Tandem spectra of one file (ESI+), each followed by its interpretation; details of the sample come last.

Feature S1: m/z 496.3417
86.094; 4
88.045; 1
104.107; 24 "C5H14NO+"
125.000; 7 "C2H6O4P+"
135.127; 1
137.063; 1
184.075; 46
185.066; 1
313.282; 3
405.450; 1
433.267; 2
450.529; 1
451.273; 3
474.293; 1
478.248; 2
478.335; 4
479.329; 2
496.341; 100 "precursor"
ID: [M+H]+ of LPC 16:0, C24H50NO7P (rule-based lipid annotation). The spectrum gives chain length, not branching or attachment site. RT = 367 s

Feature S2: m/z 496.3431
85.105; 2
86.095; 2 "C5H12N+"
104.106; 14 "C5H14NO+"
105.068; 1
125.001; 5 "C2H6O4P+"
155.015; 2
183.053; 1
184.073; 47 "C5H15NO4P+"
185.078; 3
229.051; 2
258.113; 2
313.275; 2 "C19H37O3+"
406.083; 1
419.267; 1
451.273; 2
478.333; 4
479.332; 1
496.343; 100 "precursor"
ID: Lipid: LPC 16:0 (C24H50NO7P, [M+H]+). RT = 368 s

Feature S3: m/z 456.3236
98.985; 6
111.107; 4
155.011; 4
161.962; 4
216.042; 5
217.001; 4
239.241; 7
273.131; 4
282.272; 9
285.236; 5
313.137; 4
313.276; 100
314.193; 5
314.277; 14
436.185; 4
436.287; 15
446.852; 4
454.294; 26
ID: No confident match or formula. RT = 370 s

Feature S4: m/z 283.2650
81.071; 47 "C6H9+"
83.085; 49 "C6H11+"
85.101; 59 "C6H13+"
95.086; 47 "C7H11+"
97.065; 34 "C6H9O+"
97.100; 58 "C7H13+"
121.103; 51
125.096; 43 "C8H13O+"
135.118; 54 "C10H15+"
139.112; 51 "C9H15O+"
149.133; 39 "C11H17+"
163.149; 45
181.163; 30
195.176; 34
247.243; 100 "C18H31+ (loss of 2 H2O)"
248.248; 41
265.256; 97
266.256; 30
ID: The ion is C18H35O2+. (p = 1.00). RT = 378 s

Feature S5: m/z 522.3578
104.108; 24
125.002; 18
142.022; 6
184.074; 66 "C5H15NO4P+"
257.155; 5 "C17H21O2+"
258.112; 7
259.113; 5
339.221; 7
341.303; 19 "C21H41O3+"
357.230; 10
375.253; 6 "C23H35O4+"
385.183; 5
400.243; 5
441.779; 7
460.252; 6
505.338; 6
519.397; 6
522.363; 100
ID: lysophosphatidylcholine; LPC 18:1; C26H52NO7P; [M+H]+. The chain is known only by its carbons and double bonds. RT = 378 s

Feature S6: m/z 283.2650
83.086; 35 "C6H11+"
85.101; 40 "C6H13+"
95.085; 31 "C7H11+"
97.102; 27 "C7H13+"
121.102; 24 "C9H13+"
125.097; 30 "C8H13O+"
135.117; 38 "C10H15+"
139.112; 31 "C9H15O+"
149.134; 23 "C11H17+"
153.128; 39 "C10H17O+"
163.149; 37
167.145; 29
177.165; 25
247.243; 84 "C18H31+ (loss of 2 H2O)"
248.247; 24
265.255; 100 "C18H33O+ (loss of H2O)"
266.257; 25
283.265; 24 "precursor"
ID: The ion is C18H35O2+. (p = 1.00). RT = 379 s

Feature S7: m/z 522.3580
86.096; 2
104.108; 31 "C5H14NO+"
124.984; 3
125.001; 18 "C2H6O4P+"
166.065; 3
183.165; 3
184.074; 100 "C5H15NO4P+"
186.023; 3
193.126; 4
251.107; 3
274.105; 3
339.297; 5
340.296; 3
354.300; 2
357.240; 3
465.164; 2
504.347; 7 "C26H51NO6P+ (loss of H2O)"
522.359; 98 "precursor"
ID: Lipid: LPC 18:1 (C26H52NO7P, [M+H]+). RT = 382 s

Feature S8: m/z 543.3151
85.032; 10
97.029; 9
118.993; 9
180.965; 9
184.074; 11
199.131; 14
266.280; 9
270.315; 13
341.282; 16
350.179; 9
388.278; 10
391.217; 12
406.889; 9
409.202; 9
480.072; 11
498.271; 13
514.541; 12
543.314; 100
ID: Not annotated. RT = 394 s

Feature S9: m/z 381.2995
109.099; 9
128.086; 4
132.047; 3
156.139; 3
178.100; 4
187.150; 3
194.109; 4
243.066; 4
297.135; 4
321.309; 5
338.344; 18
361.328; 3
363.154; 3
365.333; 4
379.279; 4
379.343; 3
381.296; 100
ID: No confident match or formula. RT = 459 s

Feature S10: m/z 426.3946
85.100; 12
138.128; 31 "C9H16N+"
153.090; 10 "C9H13O2+"
157.078; 8
166.122; 32 "C10H16NO+"
184.134; 32 "C10H18NO2+"
242.286; 61 "C16H36N+"
243.284; 15
321.316; 9 "C22H41O+"
322.034; 9
380.389; 34 "C25H50NO+ (loss of CH2O2)"
382.394; 14
408.342; 9
408.381; 100 "C26H50NO2+ (loss of H2O)"
409.387; 17
410.389; 14
424.234; 9
426.396; 70 "precursor"
ID: The ion is C26H52NO3+. (p = 0.97). RT = 463 s

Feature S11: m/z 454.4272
111.115; 5
138.127; 12 "C9H16N+"
166.133; 8
179.184; 5
184.133; 14 "C10H18NO2+"
184.884; 6
186.138; 6
201.247; 5
222.222; 5 "C15H28N+"
269.307; 5
270.315; 30 "C18H40N+"
271.319; 6
408.418; 21 "C27H54NO+ (loss of CH2O2)"
414.265; 7
423.252; 5
436.416; 100 "C28H54NO2+ (loss of H2O)"
437.425; 17
454.425; 73 "precursor"
ID: The ion is C28H56NO3+. (p = 0.95). RT = 492 s

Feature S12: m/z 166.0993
83.056; 4
107.061; 4 "C6H7N2+ (loss of C2H5NO)"
124.086; 58 "C6H10N3+ (loss of C2H2O)"
125.071; 19 "C6H9N2O+ (loss of C2H3N)"
133.065; 3
147.093; 3
150.065; 3 "C7H8N3O+ (loss of CH4)"
166.099; 100 "precursor"
ID: The ion is C8H12N3O+. (p = 0.91). RT = 543 s

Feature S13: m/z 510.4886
80.948; 5
175.959; 7
184.894; 5
236.238; 36 "C16H30N+"
237.242; 9
238.251; 6
254.253; 6
264.240; 4
264.269; 65 "C18H34N+"
265.272; 15
282.279; 16 "C18H36NO+"
474.467; 9 "C32H60NO+ (loss of 2 H2O)"
475.469; 5
492.478; 100 "C32H62NO2+ (loss of H2O)"
493.476; 28
494.495; 9
507.334; 8
508.364; 4
ID: Level 3: Cer 32:1;O2 | C32H63NO3 | [M+H]+. RT = 551 s

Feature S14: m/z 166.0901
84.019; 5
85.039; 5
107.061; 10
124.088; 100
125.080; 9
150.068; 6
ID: No confident match or formula. RT = 559 s

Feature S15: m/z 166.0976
84.042; 3
107.060; 2
123.094; 3
124.087; 86 "C6H10N3+ (loss of C2H2O)"
125.082; 10
126.088; 3
147.095; 4
148.101; 4
149.054; 2
166.098; 100 "precursor"
ID: C8H12N3O+; most likely C8H11N3O as [M+H]+. No structure assigned. Class: Organonitrogen compounds. (p = 0.97). RT = 568 s.
Structure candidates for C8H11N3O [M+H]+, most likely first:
  0.08 N-(2,5-dimethylpyrimidin-4-yl)acetamide, CC(=O)Nc1nc(C)ncc1C (in silico)
  0.06 N-(2,6-dimethylpyrimidin-4-yl)acetamide, CC(=O)Nc1cc(C)nc(C)n1 (in silico)
  0.06 N-(4,6-dimethylpyrimidin-2-yl)acetamide, CC(=O)Nc1nc(C)cc(C)n1
  0.80 other

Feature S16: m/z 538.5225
125.117; 5
131.032; 5
140.075; 5
200.958; 7
252.269; 9 "C17H34N+"
264.270; 100 "C18H34N+"
265.274; 30
266.285; 5 "C18H36N+"
282.282; 16 "C18H36NO+"
283.286; 14
301.087; 5
325.987; 5
331.189; 5
336.927; 5
502.503; 9
520.508; 67 "C34H66NO2+ (loss of H2O)"
521.516; 14
522.518; 7
ID: ceramide; Cer 18:1;O2/16:0; C34H67NO3; [M+H]+. Double-bond positions are not determined. RT = 583 s

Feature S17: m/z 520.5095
82.941; 8
90.971; 10
171.033; 10
210.192; 8
216.920; 29
244.771; 9
252.274; 22
264.198; 9
264.269; 100 "C18H34N+"
265.274; 23
266.275; 11
282.279; 29 "C18H36NO+"
282.819; 9
298.333; 9
450.989; 10
517.342; 13
517.385; 12
520.510; 48 "precursor"
ID: The ion is C34H66NO2+. (p = 0.99). RT = 584 s

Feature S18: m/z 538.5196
252.268; 9 "C17H34N+"
253.274; 2
264.268; 100 "C18H34N+"
265.273; 15
282.278; 12 "C18H36NO+"
283.276; 2
502.504; 7
503.498; 4
520.509; 69 "C34H66NO2+ (loss of H2O)"
521.510; 30
522.519; 6
ID: Lipid: Cer 18:1;O2/16:0 (C34H67NO3, [M+H]+). RT = 584 s

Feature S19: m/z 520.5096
80.948; 10
82.988; 6
90.976; 11
177.112; 7
226.948; 14
264.269; 100 "C18H34N+"
265.276; 23
266.269; 6
269.878; 9
282.282; 8
283.292; 15
337.121; 6
502.499; 8 "C34H64NO+ (loss of H2O)"
517.123; 7
517.335; 7
517.374; 12
518.371; 10
520.510; 74 "precursor"
ID: The ion is C34H66NO2+. (p = 1.00). RT = 585 s

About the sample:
Species: Homo sapiens
Mass spectrometer: impact
Study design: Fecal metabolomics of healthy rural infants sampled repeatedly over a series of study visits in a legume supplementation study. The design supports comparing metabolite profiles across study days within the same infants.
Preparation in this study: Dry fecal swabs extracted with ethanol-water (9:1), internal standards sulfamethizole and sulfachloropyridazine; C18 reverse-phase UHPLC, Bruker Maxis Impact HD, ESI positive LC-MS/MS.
Sample: extract: ethanol-water (9:1); method: C18 reverse phase, ESI positive, Maxis Impact HD; material: feces; time: day 24; clinical group: healthy
Project: Malawi Legume Study
MassIVE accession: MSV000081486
